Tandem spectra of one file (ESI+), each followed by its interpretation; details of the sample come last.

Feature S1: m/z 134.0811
+ (below 5%) | 74.9376, 115.9638
++ (5-20%) | 72.0810 [C4H10N+ (loss of CH2O3)], 73.0286 [C3H5O2+ (loss of C2H7NO)], 117.0783
+++ (20-50%) | 62.0604 [C2H8NO+ (loss of C3H4O2)], 116.0704 [C5H10NO2+ (loss of H2O)]
++++ (above 50% of base peak) | 58.0655 [C3H8N+ (loss of C2H4O3)], 134.0809 [C5H12NO3+ precursor]
Ion formula C5H12NO3+; adduct and structure open. Observed at 0.7 min.

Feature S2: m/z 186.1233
+ (below 5%) | 99.0804, 109.0645
++ (5-20%) | 79.0543 [C6H7+ (loss of C2H9N3O2)], 81.0698 [C6H9+ (loss of C2H7N3O2)], 98.0347 [C3H4N3O+ (loss of C5H12O)], 98.0963 [C6H12N+ (loss of C2H4N2O2)], 126.0913 [C7H12NO+ (loss of CH4N2O)], 127.0751 [C7H11O2+ (loss of CH5N3)]
+++ (20-50%) | 168.1130 [C8H14N3O+ (loss of H2O)]
++++ (above 50% of base peak) | 60.0560, 186.1236 [C8H16N3O2+ precursor]
C8H16N3O2+; most likely C8H15N3O2 as [M+H]+. No structure assigned. Observed at 0.6 min.

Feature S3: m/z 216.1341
+ (below 5%) | 126.0656 [C5H8N3O+ (loss of C4H10O2)], 160.1316
++ (5-20%) | 71.0494 [C4H7O+ (loss of C5H11N3O2)], 84.0443 [C4H6NO+ (loss of C5H12N2O2)], 100.0504 [C3H6N3O+ (loss of C6H12O2)], 102.0912 [C5H12NO+ (loss of C4H6N2O2)], 156.1021 [C8H14NO2+ (loss of CH4N2O)], 180.1128 [C9H14N3O+ (loss of 2 H2O)]
+++ (20-50%) | 76.0757 [C3H10NO+ (loss of C6H8N2O2)], 184.1080 [C8H14N3O2+ (loss of CH4O)], 198.1243 [C9H16N3O2+ (loss of H2O)]
++++ (above 50% of base peak) | 60.0560, 116.1067 [C6H14NO+ (loss of C3H4N2O2)], 216.1343 [C9H18N3O3+ precursor]
Ion formula C9H18N3O3+; adduct and structure open. Observed at 0.5 min.

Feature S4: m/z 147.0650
++ (5-20%) | 57.0339 [C3H5O+ (loss of C3H6O3)], 61.0287 [C2H5O2+ (loss of C4H6O2)], 91.0542, 111.0439 [C6H7O2+ (loss of 2 H2O)]
+++ (20-50%) | 71.0493 [C4H7O+ (loss of C2H4O3)], 83.0492 [C5H7O+ (loss of CH2O2 + H2O)], 84.0445, 103.0387 [C4H7O3+ (loss of C2H4O)], 119.0856, 123.9642, 124.0147
++++ (above 50% of base peak) | 69.0337 [C4H5O+ (loss of C2H6O3)], 85.0284 [C4H5O2+ (loss of C2H6O2)], 147.0650 [C6H11O4+ precursor]
Ion formula C6H11O4+; adduct and structure open. Observed at 0.5 min.

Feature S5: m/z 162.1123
++ (5-20%) | 85.0284 [C4H5O2+ (loss of C3H11NO)], 102.0912 [C5H12NO+ (loss of C2H4O2)]
+++ (20-50%) | 60.0811 [C3H10N+ (loss of C4H6O3)], 103.0388 [C4H7O3+ (loss of C3H9N)]
++++ (above 50% of base peak) | 162.1122 [C7H16NO3+ precursor]
Ion formula C7H16NO3+; adduct and structure open. Observed at 0.3 min.

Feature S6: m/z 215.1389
++ (5-20%) | 55.0547 [C4H7+ (loss of C6H12N2O3)], 83.0854 [C6H11+ (loss of C4H8N2O3)], 87.0553 [C3H7N2O+ (loss of C7H12O2)], 126.1273 [C8H16N+ (loss of C2H3NO3)], 173.1366
+++ (20-50%) | 100.1121 [C6H14N+ (loss of C4H5NO3)], 110.0963 [C7H12N+ (loss of C3H7NO3)], 112.1118 [C7H14N+ (loss of C3H5NO3)], 152.1069 [C9H14NO+ (loss of CH5NO2)], 169.1332 [C9H17N2O+ (loss of CH2O2)], 170.1174 [C9H16NO2+ (loss of CH3NO)], 215.1393 [C10H19N2O3+ precursor]
++++ (above 50% of base peak) | 156.1018 [C8H14NO2+ (loss of C2H5NO)], 198.1123 [C10H16NO3+ (loss of NH3)]
C10H19N2O3+; most likely C10H18N2O3 as [M+H]+. No structure assigned. Class: Carboxylic acids and derivatives. Observed at 0.7 min.

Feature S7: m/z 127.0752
+ (below 5%) | 99.0802 [C6H11O+ (loss of CO)]
++ (5-20%) | 57.0339 [C3H5O+ (loss of C4H6O)], 71.0494 [C4H7O+ (loss of C3H4O)], 79.0544 [C6H7+ (loss of CH4O2)], 81.0336 [C5H5O+ (loss of C2H6O)], 84.0443, 85.0648 [C5H9O+ (loss of C2H2O)], 109.0285, 109.0647 [C7H9O+ (loss of H2O)], 110.0236
+++ (20-50%) | 83.0492 [C5H7O+ (loss of C2H4O)], 127.0753 [C7H11O2+ precursor]
++++ (above 50% of base peak) | 81.0700 [C6H9+ (loss of CH2O2)], 85.0284 [C4H5O2+ (loss of C3H6)]
C7H11O2+; most likely C7H10O2 as [M+H]+. No structure assigned. Observed at 0.6 min.
Ranked candidates for C7H10O2 [M+H]+: 2-oxohept-3-enal, CCCC=CC(=O)C=O 0.08; 5-propylfuran-3-one, CCCC1=CC(=O)CO1 0.06; 2-propylbut-2-enedial, CCCC(C=O)=CC=O 0.04; 4-oxohept-2-enal, CCCC(=O)C=CC=O 0.04; not listed 0.78

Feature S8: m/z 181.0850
++ (5-20%) | 71.0492 [C4H7O+ (loss of C6H6O2)], 97.0644 [C6H9O+ (loss of C4H4O2)], 109.0645 [C7H9O+ (loss of C3H4O2)], 117.0697 [C9H9+ (loss of CH2O2 + H2O)], 123.0433 [C7H7O2+ (loss of C3H6O)]
+++ (20-50%) | 93.0697 [C7H9+ (loss of C3H4O3)], 95.0491 [C6H7O+ (loss of C4H6O2)], 99.0439 [C5H7O2+ (loss of C5H6O)], 107.0855 [C8H11+ (loss of C2H2O3)], 121.0646 [C8H9O+ (loss of C2H4O2)], 139.0752 [C8H11O2+ (loss of C2H2O)]
++++ (above 50% of base peak) | 135.0802 [C9H11O+ (loss of CH2O2)], 163.0751 [C10H11O2+ (loss of H2O)], 181.0852 [C10H13O3+ precursor]
Ion formula C10H13O3+; adduct and structure open. Observed at 0.6 min.

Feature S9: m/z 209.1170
+++ (20-50%) | 71.0495 [C4H7O+ (loss of C8H10O2)], 107.0855 [C8H11+ (loss of C4H6O3)], 135.0801 [C9H11O+ (loss of C3H6O2)], 148.1120, 151.1109 [C10H15O+ (loss of C2H2O2)], 167.1061 [C10H15O2+ (loss of C2H2O)], 203.9379
++++ (above 50% of base peak) | 99.0440 [C5H7O2+ (loss of C7H10O)], 109.0648 [C7H9O+ (loss of C5H8O2)], 123.0802 [C8H11O+ (loss of C4H6O2)], 149.0963 [C10H13O+ (loss of C2H4O2)], 151.0751 [C9H11O2+ (loss of C3H6O)], 191.1062 [C12H15O2+ (loss of H2O)], 209.1172 [C12H17O3+ precursor]
Ion formula C12H17O3+; adduct and structure open. Observed at 1.1 min.

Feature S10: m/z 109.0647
+ (below 5%) | 72.9372, 86.0064, 87.0039, 94.0412, 107.0490
++ (5-20%) | 53.0390 [C4H5+ (loss of C3H4O)], 67.0545 [C5H7+ (loss of C2H2O)], 67.9351, 81.0336 [C5H5O+ (loss of C2H4)], 91.0539 [C7H7+ (loss of H2O)]
++++ (above 50% of base peak) | 79.0543 [C6H7+ (loss of CH2O)], 81.0699 [C6H9+ (loss of CO)], 109.0647 [C7H9O+ precursor]
Ion formula C7H9O+; adduct and structure open. Observed at 0.6 min.

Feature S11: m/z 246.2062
+ (below 5%) | 59.0496 [C3H7O+ (loss of C10H21NO2)], 81.0700, 84.0809 [C5H10N+ (loss of C8H18O3)], 85.0648 [C5H9O+ (loss of C8H19NO2)], 103.0753 [C5H11O2+ (loss of C8H17NO)], 123.1166 [C9H15+ (loss of C4H13NO3)], 129.0907 [C7H13O2+ (loss of C6H15NO)]
++ (5-20%) | 62.0604 [C2H8NO+ (loss of C11H20O2)], 73.0286 [C3H5O2+ (loss of C10H23NO)], 106.0861 [C4H12NO2+ (loss of C9H16O)]
+++ (20-50%) | 102.0912 [C5H12NO+ (loss of C8H16O2)], 146.1173 [C7H16NO2+ (loss of C6H12O)]
++++ (above 50% of base peak) | 246.2062 [C13H28NO3+ precursor]
Ion formula C13H28NO3+; adduct and structure open. Observed at 0.4 min.

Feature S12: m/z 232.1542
++ (5-20%) | 60.0812 [C3H10N+ (loss of C8H12O4)], 173.0807 [C8H13O4+ (loss of C3H9N)]
+++ (20-50%) | 232.1541 [C11H22NO4+ precursor]
++++ (above 50% of base peak) | 85.0284 [C4H5O2+ (loss of C7H17NO2)]
Lipid CAR 4:0 (C11H22NO4, [M]+), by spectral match. Class: acylcarnitine. Observed at 0.6 min.

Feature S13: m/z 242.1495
+ (below 5%) | 71.0866, 93.0706, 117.0761, 140.8459, 147.0802 [C10H11O+ (loss of CH9N3O2)]
++ (5-20%) | 95.0852 [C7H11+ (loss of C4H9N3O3)], 123.0804 [C8H11O+ (loss of C3H9N3O2)], 183.1018 [C10H15O3+ (loss of CH5N3)]
+++ (20-50%) | 165.0909 [C10H13O2+ (loss of CH7N3O)], 242.1498 [C11H20N3O3+ precursor]
++++ (above 50% of base peak) | 60.0560
C11H20N3O3+; most likely C11H19N3O3 as [M+H]+. No structure assigned. Observed at 0.7 min.

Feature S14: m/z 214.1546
+ (below 5%) | 67.0544, 95.0853, 110.0711
++ (5-20%) | 56.0499 [C3H6N+ (loss of C7H14N2O2)], 60.0561, 137.0958 [C9H13O+ (loss of CH7N3O)], 172.9517, 196.1077
+++ (20-50%) | 109.1011 [C8H13+ (loss of C2H7N3O2)], 214.1556 [C10H20N3O2+ precursor]
++++ (above 50% of base peak) | 154.1223 [C9H16NO+ (loss of CH4N2O)], 172.1331 [C9H18NO2+ (loss of CH2N2)]
Ion formula C10H20N3O2+; adduct and structure open. Observed at 0.7 min.

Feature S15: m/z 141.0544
++ (5-20%) | 71.0493 [C4H7O+ (loss of C3H2O2)], 72.9372, 97.0284 [C5H5O2+ (loss of C2H4O)], 98.9841, 99.0440 [C5H7O2+ (loss of C2H2O)], 113.0596 [C6H9O2+ (loss of CO)], 113.9636
+++ (20-50%) | 67.0545 [C5H7+ (loss of C2H2O3)], 81.0700, 95.0490 [C6H7O+ (loss of CH2O2)], 123.0802
++++ (above 50% of base peak) | 95.0854, 97.0647 [C6H9O+ (loss of CO2)], 141.0544 [C7H9O3+ precursor]
C7H9O3+; most likely C7H8O3 as [M+H]+. No structure assigned. Observed at 0.7 min.

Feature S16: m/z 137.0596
+ (below 5%) | 67.0544 [C5H7+ (loss of C3H2O2)], 79.0543 [C6H7+ (loss of C2H2O2)], 81.0335 [C5H5O+ (loss of C3H4O)], 81.0701 [C6H9+ (loss of C2O2)], 91.0538 [C7H7+ (loss of CH2O2)], 94.0412 [C6H6O+•], 95.0489 [C6H7O+ (loss of C2H2O)], 95.0850, 109.0648 [C7H9O+ (loss of CO)], 118.9204, 128.9504
++ (5-20%) | 56.9652
+++ (20-50%) | 122.0360 [C7H6O2+•]
++++ (above 50% of base peak) | 137.0594 [C8H9O2+ precursor]
Ion formula C8H9O2+; adduct and structure open. Observed at 0.5 min.

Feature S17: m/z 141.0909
++ (5-20%) | 55.0182 [C3H3O+ (loss of C5H10O)], 67.0546 [C5H7+ (loss of C3H6O2)], 90.9476, 97.0282 [C5H5O2+ (loss of C3H8)], 123.0443
+++ (20-50%) | 72.9373, 81.0700 [C6H9+ (loss of C2H4O2)], 95.0489 [C6H7O+ (loss of C2H6O)], 95.0855 [C7H11+ (loss of CH2O2)], 113.9635, 123.0803 [C8H11O+ (loss of H2O)], 131.9742, 141.0908 [C8H13O2+ precursor]
++++ (above 50% of base peak) | 97.0647 [C6H9O+ (loss of C2H4O)]
Ion formula C8H13O2+; adduct and structure open. Observed at 1.0 min.

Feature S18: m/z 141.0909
++ (5-20%) | 55.0183 [C3H3O+ (loss of C5H10O)], 67.0545 [C5H7+ (loss of C3H6O2)], 71.0493 [C4H7O+ (loss of C4H6O)], 72.9373, 81.0700 [C6H9+ (loss of C2H4O2)], 95.0854 [C7H11+ (loss of CH2O2)], 99.0440 [C5H7O2+ (loss of C3H6)], 109.0283, 113.0595 [C6H9O2+ (loss of C2H4)], 113.9637, 123.0803 [C8H11O+ (loss of H2O)], 141.0914 [C8H13O2+ precursor]
+++ (20-50%) | 95.0491 [C6H7O+ (loss of C2H6O)]
++++ (above 50% of base peak) | 97.0647 [C6H9O+ (loss of C2H4O)]
Ion formula C8H13O2+; adduct and structure open. Observed at 0.6 min.

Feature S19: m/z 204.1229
+ (below 5%) | 144.1018
++ (5-20%) | 60.0811 [C3H10N+ (loss of C6H8O4)], 145.0493 [C6H9O4+ (loss of C3H9N)], 158.1286
+++ (20-50%) | 204.1224 [C9H18NO4+ precursor]
++++ (above 50% of base peak) | 85.0284 [C4H5O2+ (loss of C5H13NO2)]
Ion formula C9H18NO4+; adduct and structure open. Class: Carboxylic acids and derivatives. Observed at 0.4 min.

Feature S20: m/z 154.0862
++ (5-20%) | 90.9474, 95.0492 [C6H7O+ (loss of C2H5NO)], 126.0912 [C7H12NO+ (loss of CO)], 136.0749 [C8H10NO+ (loss of H2O)], 136.0847, 136.9309, 140.0464
+++ (20-50%) | 72.9372, 87.0441 [C4H7O2+ (loss of C4H5N)], 131.9743
++++ (above 50% of base peak) | 94.0651 [C6H8N+ (loss of C2H4O2)], 112.0756 [C6H10NO+ (loss of C2H2O)], 113.9635, 154.0860 [C8H12NO2+ precursor]
Ion formula C8H12NO2+; adduct and structure open. Observed at 1.0 min.

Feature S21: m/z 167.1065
++ (5-20%) | 79.0542 [C6H7+ (loss of C4H8O2)], 131.0851 [C10H11+ (loss of 2 H2O)]
+++ (20-50%) | 81.0699 [C6H9+ (loss of C4H6O2)], 93.0698 [C7H9+ (loss of C3H6O2)], 121.0646 [C8H9O+ (loss of C2H6O)], 121.1010 [C9H13+ (loss of CH2O2)], 123.0803 [C8H11O+ (loss of C2H4O)], 125.0595 [C7H9O2+ (loss of C3H6)], 149.0959 [C10H13O+ (loss of H2O)]
++++ (above 50% of base peak) | 107.0854 [C8H11+ (loss of C2H4O2)], 109.0647 [C7H9O+ (loss of C3H6O)], 125.0959 [C8H13O+ (loss of C2H2O)], 149.0596, 167.1064 [C10H15O2+ precursor]
Ion formula C10H15O2+; adduct and structure open. Observed at 1.0 min.

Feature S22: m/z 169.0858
++ (5-20%) | 95.0492 [C6H7O+ (loss of C3H6O2)], 97.0647 [C6H9O+ (loss of C3H4O2)], 119.0491 [C8H7O+ (loss of CH6O2)], 127.0755 [C7H11O2+ (loss of C2H2O)]
+++ (20-50%) | 81.0699 [C6H9+ (loss of C3H4O3)], 95.0855 [C7H11+ (loss of C2H2O3)], 99.0440 [C5H7O2+ (loss of C4H6O)], 99.0803 [C6H11O+ (loss of C3H2O2)], 111.0436 [C6H7O2+ (loss of C3H6O)], 169.0859 [C9H13O3+ precursor]
++++ (above 50% of base peak) | 109.0647 [C7H9O+ (loss of C2H4O2)], 123.0804 [C8H11O+ (loss of CH2O2)], 141.0907 [C8H13O2+ (loss of CO)], 151.0752 [C9H11O2+ (loss of H2O)]
Ion formula C9H13O3+; adduct and structure open. Observed at 0.8 min.
Ranked candidates for C9H12O3 [M+H]+: 3-methyl-2-(3-oxobutyl)-2H-furan-5-one, CC(=O)CCC1OC(=O)C=C1C 0.18; Epoxyoxophorone, CC1(C)CC(=O)C2OC2(C)C1=O 0.04; 2-(3-oxobutyl)cyclopentane-1,3-dione, CC(=O)CCC1C(=O)CCC1=O 0.03; CC(=O)CCC1=C(C)COC1=O (in silico) 0.03; not listed 0.72

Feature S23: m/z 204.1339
+ (below 5%) | 144.1017
++ (5-20%) | 60.0812 [C3H10N+ (loss of C5H8N2O3)], 145.0494, 158.1286 [C7H16N3O+ (loss of CH2O2)]
++++ (above 50% of base peak) | 85.0284 [C4H5O2+ (loss of C4H13N3O)]
Best ion formula, uncertain: C8H18N3O3+. Observed at 0.4 min.

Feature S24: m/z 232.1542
++ (5-20%) | 60.0812 [C3H10N+ (loss of C8H12O4)], 173.0807 [C8H13O4+ (loss of C3H9N)]
+++ (20-50%) | 232.1541 [C11H22NO4+ precursor]
++++ (above 50% of base peak) | 85.0284 [C4H5O2+ (loss of C7H17NO2)]
[M+H]+ of CAR 4:0, C11H21NO4 (rule-based lipid annotation). Observed at 0.9 min.

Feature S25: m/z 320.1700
++ (5-20%) | 58.0655 [C3H8N+], 61.9697, 97.9227, 144.1022 [C7H14NO2+ (loss of C7H12O5)], 236.1490 [C10H22NO5+ (loss of C4H4O2)]
+++ (20-50%) | 260.1482 [C12H22NO5+ (loss of C2H4O2)]
++++ (above 50% of base peak) | 278.1597 [C12H24NO6+ (loss of C2H2O)], 320.1694 [C14H26NO7+ precursor]
Best ion formula, uncertain: C14H26NO7+. Observed at 0.8 min.

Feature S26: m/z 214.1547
+ (below 5%) | 69.0701 [C5H9+ (loss of C5H11N3O2)]
++ (5-20%) | 56.0499 [C3H6N+ (loss of C7H14N2O2)], 60.0560, 67.0546 [C5H7+ (loss of C5H13N3O2)], 95.0855 [C7H11+ (loss of C3H9N3O2)], 109.1010 [C8H13+ (loss of C2H7N3O2)], 136.1117 [C9H14N+ (loss of CH6N2O2)], 155.1065 [C9H15O2+ (loss of CH5N3)], 164.1182 [C9H14N3+ (loss of CH6O2)], 168.1388, 182.1285 [C9H16N3O+ (loss of CH4O)]
++++ (above 50% of base peak) | 154.1224 [C9H16NO+ (loss of CH4N2O)], 172.1330 [C9H18NO2+ (loss of CH2N2)], 214.1553 [C10H20N3O2+ precursor]
Ion formula C10H20N3O2+; adduct and structure open. Observed at 1.0 min.

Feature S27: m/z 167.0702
+++ (20-50%) | 79.0542 [C6H7+ (loss of C3H4O3)], 81.0699 [C6H9+ (loss of C3H2O3)], 93.0699 [C7H9+ (loss of C2H2O3)], 97.1012, 121.0648 [C8H9O+ (loss of CH2O2)], 121.1010, 125.0598 [C7H9O2+ (loss of C2H2O)], 131.0853
++++ (above 50% of base peak) | 107.0855, 109.0647 [C7H9O+ (loss of C2H2O2)], 125.0959, 149.0596 [C9H9O2+ (loss of H2O)], 149.0959, 167.0701 [C9H11O3+ precursor]
Ion formula C9H11O3+; adduct and structure open. Observed at 1.0 min.

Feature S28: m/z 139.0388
+ (below 5%) | 56.9653, 91.0540, 95.0492 [C6H7O+ (loss of CO2)], 111.0803, 113.9635
++ (5-20%) | 65.0389 [C5H5+ (loss of C2H2O3)], 79.0543, 93.0334 [C6H5O+ (loss of CH2O2)], 93.0698, 95.0854, 121.0646, 139.0390 [C7H7O3+ precursor]
+++ (20-50%) | 97.0647
++++ (above 50% of base peak) | 111.0439 [C6H7O2+ (loss of CO)]
Ion formula C7H7O3+; adduct and structure open. Observed at 1.0 min.

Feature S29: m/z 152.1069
+ (below 5%) | 82.0652 [C5H8N+ (loss of C4H6O)], 95.0489 [C6H7O+ (loss of C3H7N)], 110.0348, 110.0601 [C6H8NO+ (loss of C3H6)], 110.0961 [C7H12N+ (loss of C2H2O)], 111.0805 [C7H11O+ (loss of C2H3N)], 124.0751 [C7H10NO+ (loss of C2H4)], 128.0452, 134.0961 [C9H12N+ (loss of H2O)], 135.0437, 137.0835
++ (5-20%) | 107.0491 [C7H7O+ (loss of C2H7N)], 124.1119 [C8H14N+ (loss of CO)]
++++ (above 50% of base peak) | 152.1068 [C9H14NO+ precursor]
Ion formula C9H14NO+; adduct and structure open. Observed at 0.5 min.

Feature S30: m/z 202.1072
+ (below 5%) | 100.0499, 121.0639, 139.9402, 170.1293
++ (5-20%) | 123.1167, 178.9693
+++ (20-50%) | 62.0604 [C2H8NO+ (loss of C7H8O3)]
++++ (above 50% of base peak) | 102.0913 [C5H12NO+ (loss of C4H4O3)]
Ion formula C9H16NO4+; adduct and structure open. Observed at 0.8 min.

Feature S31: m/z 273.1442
++ (5-20%) | 164.1071 [C10H14NO+ (loss of C2H7NO4)]
+++ (20-50%) | 87.0552 [C3H7N2O+ (loss of C9H14O4)], 95.0853 [C7H11+ (loss of C5H10N2O5)], 123.0803 [C8H11O+ (loss of C4H10N2O4)], 140.1068 [C8H14NO+ (loss of C4H7NO4)], 158.1171 [C8H16NO2+ (loss of C4H5NO3)], 168.1014 [C9H14NO2+ (loss of C3H7NO3)], 196.0965 [C10H14NO3+ (loss of C2H7NO2)], 227.1392 [C11H19N2O3+ (loss of CH2O2)], 228.1229 [C11H18NO4+ (loss of CH3NO)]
++++ (above 50% of base peak) | 166.1223 [C10H16NO+ (loss of C2H5NO4)], 192.1013 [C11H14NO2+ (loss of CH7NO3)], 210.1116 [C11H16NO3+ (loss of CH5NO2)], 273.1443 [C12H21N2O5+ precursor]
C12H21N2O5+; most likely C12H20N2O5 as [M+H]+. No structure assigned. Class: Carboxylic acids and derivatives. Observed at 0.5 min.

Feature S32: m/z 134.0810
++ (5-20%) | 72.0810 [C4H10N+ (loss of CH2O3)], 73.0286 [C3H5O2+ (loss of C2H7NO)], 116.0705 [C5H10NO2+ (loss of H2O)], 117.0783
+++ (20-50%) | 62.0604 [C2H8NO+ (loss of C3H4O2)]
++++ (above 50% of base peak) | 58.0655 [C3H8N+ (loss of C2H4O3)], 134.0810 [C5H12NO3+ precursor]
Ion formula C5H12NO3+; adduct and structure open. Observed at 0.3 min.

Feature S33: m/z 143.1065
++ (5-20%) | 55.0546 [C4H7+ (loss of C4H8O2)], 57.0703 [C4H9+ (loss of C4H6O2)], 67.0545 [C5H7+ (loss of C3H8O2)], 73.0649 [C4H9O+ (loss of C4H6O)], 81.0701 [C6H9+ (loss of C2H6O2)], 83.0491 [C5H7O+ (loss of C3H8O)], 83.0855 [C6H11+ (loss of C2H4O2)], 97.1011 [C7H13+ (loss of CH2O2)], 120.0235, 143.1066 [C8H15O2+ precursor]
+++ (20-50%) | 107.0854 [C8H11+ (loss of 2 H2O)], 125.0959 [C8H13O+ (loss of H2O)]
++++ (above 50% of base peak) | 71.0493 [C4H7O+ (loss of C4H8O)], 85.0648 [C5H9O+ (loss of C3H6O)]
C8H15O2+; most likely C8H14O2 as [M+H]+. No structure assigned. Observed at 0.7 min.

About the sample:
Source given for the study: environmental samples
Mass spectrometer: Q Exactive
Method: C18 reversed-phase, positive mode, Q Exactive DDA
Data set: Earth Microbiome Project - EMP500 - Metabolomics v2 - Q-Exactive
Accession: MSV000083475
